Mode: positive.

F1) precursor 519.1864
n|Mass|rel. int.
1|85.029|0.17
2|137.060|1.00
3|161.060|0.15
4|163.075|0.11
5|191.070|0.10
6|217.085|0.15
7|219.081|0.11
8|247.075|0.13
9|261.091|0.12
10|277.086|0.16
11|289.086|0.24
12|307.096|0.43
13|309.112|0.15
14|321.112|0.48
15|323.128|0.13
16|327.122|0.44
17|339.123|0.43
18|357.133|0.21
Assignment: Ion formula C26H31O11+; adduct and structure open. Confidence 1.00. CE 27.5.
Annotated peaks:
  357.133 C20H21O6+ loss of C6H10O5
  339.123 C20H19O5+ loss of C6H12O6
  327.122 C19H19O5+ loss of C7H12O6
  323.128 C20H19O4+ loss of C6H12O7
  321.112 C20H17O4+ loss of C6H14O7
  309.112 C19H17O4+
  307.096 C19H15O4+
  277.086 C18H13O3+
  261.091 C18H13O2+
  247.075 C17H11O2+
  219.081 C16H11O+
  217.085 C13H13O3+
  191.070 C11H11O3+
  163.075 C10H11O2+
  161.060 C10H9O2+
  137.060 C8H9O2+
  85.029 C4H5O2+

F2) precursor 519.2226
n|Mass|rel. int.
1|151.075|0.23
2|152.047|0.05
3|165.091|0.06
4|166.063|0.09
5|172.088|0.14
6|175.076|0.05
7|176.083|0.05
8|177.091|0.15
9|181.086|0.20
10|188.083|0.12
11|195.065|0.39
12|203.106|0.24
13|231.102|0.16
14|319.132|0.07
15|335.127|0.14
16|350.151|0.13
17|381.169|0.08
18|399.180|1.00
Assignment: Ion formula C27H35O10+; adduct and structure open. Confidence 0.99. CE 27.5.
Annotated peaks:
  399.180 C23H27O6+ loss of C4H8O4
  381.169 C23H25O5+ loss of C4H10O5
  350.151 C22H22O4+•
  231.102 C14H15O3+
  203.106 C13H15O2+
  195.065 C10H11O4+
  188.083 C12H12O2+•
  181.086 C10H13O3+
  177.091 C11H13O2+
  175.076 C11H11O2+
  172.088 C12H12O+•
  165.091 C10H13O2+
  151.075 C9H11O2+

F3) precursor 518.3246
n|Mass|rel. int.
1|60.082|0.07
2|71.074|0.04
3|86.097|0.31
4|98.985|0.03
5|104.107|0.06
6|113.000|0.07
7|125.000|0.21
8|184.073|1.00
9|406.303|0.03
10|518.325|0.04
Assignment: [M+H]+ of LPC 18:3, C26H48NO7P (rule-based lipid annotation). CE 27.5.
Annotated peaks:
  518.325 C26H49NO7P+ precursor
  184.073 C5H15NO4P+
  125.000 C2H6O4P+
  113.000 CH6O4P+
  104.107 C5H14NO+
  86.097 C5H12N+
  60.082 C3H10N+

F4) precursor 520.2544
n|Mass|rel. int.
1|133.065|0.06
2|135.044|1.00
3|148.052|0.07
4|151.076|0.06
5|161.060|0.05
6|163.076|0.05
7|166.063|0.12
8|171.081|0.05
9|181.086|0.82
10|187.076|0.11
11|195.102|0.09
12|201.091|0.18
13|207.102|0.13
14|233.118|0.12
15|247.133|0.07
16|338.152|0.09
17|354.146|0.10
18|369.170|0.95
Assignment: Ion C27H38NO9+, likely [M+NH4]+ of C27H34O9; structure open. Confidence 0.99. CE 27.5.
Ranked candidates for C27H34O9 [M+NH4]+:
  CCC(=O)OCC(Cc1cc(OC)c(OC)c(OC)c1)C(COC(C)=O)Cc1ccc2c(c1)OCO2 (in silico): 9%
  CCC(=O)OCC(Cc1ccc2c(c1)OCO2)C(COC(C)=O)Cc1cc(OC)c(OC)c(OC)c1 (in silico): 6%
  none of these: 85%
Annotated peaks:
  369.170 C22H25O5+ loss of C5H13NO4
  354.146 C21H22O5+•
  247.133 C15H19O3+
  233.118 C14H17O3+
  207.102 C12H15O3+
  201.091 C13H13O2+
  195.102 C11H15O3+
  187.076 C12H11O2+
  181.086 C10H13O3+
  171.081 C12H11O+
  166.063 C9H10O3+•
  163.076 C10H11O2+
  161.060 C10H9O2+
  151.076 C9H11O2+
  135.044 C8H7O2+
  133.065 C9H9O+

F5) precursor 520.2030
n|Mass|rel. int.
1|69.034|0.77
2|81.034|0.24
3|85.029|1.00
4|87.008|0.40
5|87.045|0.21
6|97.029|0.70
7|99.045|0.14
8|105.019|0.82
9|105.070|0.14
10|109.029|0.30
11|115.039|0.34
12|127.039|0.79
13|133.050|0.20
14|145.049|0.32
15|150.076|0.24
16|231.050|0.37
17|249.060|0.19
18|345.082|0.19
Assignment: Ion formula C22H34NO13+; adduct and structure open. Likely class: Organooxygen compounds. Confidence 0.99. CE 27.5.
Annotated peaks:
  345.082 C14H17O10+ loss of C8H17NO3
  249.060 C9H13O8+
  231.050 C9H11O7+
  150.076 C5H12NO4+
  145.049 C6H9O4+
  133.050 C5H9O4+
  127.039 C6H7O3+
  115.039 C5H7O3+
  109.029 C6H5O2+
  105.070 C8H9+
  105.019 C3H5O4+
  99.045 C5H7O2+
  97.029 C5H5O2+
  87.045 C4H7O2+
  87.008 C3H3O3+
  85.029 C4H5O2+
  81.034 C5H5O+
  69.034 C4H5O+

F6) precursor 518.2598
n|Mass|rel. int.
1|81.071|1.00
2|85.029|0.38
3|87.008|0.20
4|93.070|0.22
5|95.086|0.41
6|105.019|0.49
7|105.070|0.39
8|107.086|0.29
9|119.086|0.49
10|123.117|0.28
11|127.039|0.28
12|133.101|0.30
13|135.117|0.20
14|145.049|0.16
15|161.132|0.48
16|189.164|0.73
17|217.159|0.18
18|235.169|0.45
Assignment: Ion C24H40NO11+, likely [M+NH4]+ of C24H36O11; structure open. Confidence 1.00. CE 27.5.
Annotated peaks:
  235.169 C15H23O2+
  217.159 C15H21O+
  189.164 C14H21+
  161.132 C12H17+
  145.049 C6H9O4+
  135.117 C10H15+
  133.101 C10H13+
  127.039 C6H7O3+
  123.117 C9H15+
  119.086 C9H11+
  107.086 C8H11+
  105.070 C8H9+
  105.019 C3H5O4+
  95.086 C7H11+
  93.070 C7H9+
  87.008 C3H3O3+
  85.029 C4H5O2+
  81.071 C6H9+

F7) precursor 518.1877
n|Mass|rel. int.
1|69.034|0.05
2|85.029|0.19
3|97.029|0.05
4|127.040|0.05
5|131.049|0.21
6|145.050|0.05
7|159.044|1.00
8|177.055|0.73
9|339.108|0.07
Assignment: Level 3: related to the [M+NH4]+ ion of Glucopyranoside, beta-L-fructofuranosyl 6-O-[(2E)-3-(4-hydroxyphenyl)-1-oxo-2-propen-1-yl]-, O=C(C=Cc1ccc(O)cc1)OCC1OC(OC2(CO)OC(CO)C(O)C2O)C(O)C(O)C1O, with +C (+12.0000 Da). 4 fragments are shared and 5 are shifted. So [M+NH4]+ of C22H28O13. The link is tentative. CE 27.5.
Annotated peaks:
  339.108 C16H19O8+ loss of C6H13NO5
  177.055 C10H9O3+
  159.044 C10H7O2+
  145.050 C6H9O4+
  131.049 C9H7O+
  127.040 C6H7O3+
  97.029 C5H5O2+
  85.029 C4H5O2+
  69.034 C4H5O+

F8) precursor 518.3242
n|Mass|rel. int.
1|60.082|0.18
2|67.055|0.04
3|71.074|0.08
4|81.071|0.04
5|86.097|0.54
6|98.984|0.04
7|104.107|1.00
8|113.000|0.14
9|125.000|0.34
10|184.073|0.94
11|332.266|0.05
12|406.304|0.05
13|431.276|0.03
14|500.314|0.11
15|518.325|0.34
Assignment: Fragments are those of a lysophosphatidylcholine. Mass fits LPC 18:3, C26H48NO7P, as [M+H]+. CE 27.5.
Annotated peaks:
  518.325 C26H49NO7P+ precursor
  500.314 C26H47NO6P+ loss of H2O
  184.073 C5H15NO4P+
  125.000 C2H6O4P+
  113.000 CH6O4P+
  104.107 C5H14NO+
  98.984 H4O4P+
  86.097 C5H12N+
  60.082 C3H10N+

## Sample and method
Organism listed for the study: Rostellularia procumbens
Acquired on: Q Exactive
Study: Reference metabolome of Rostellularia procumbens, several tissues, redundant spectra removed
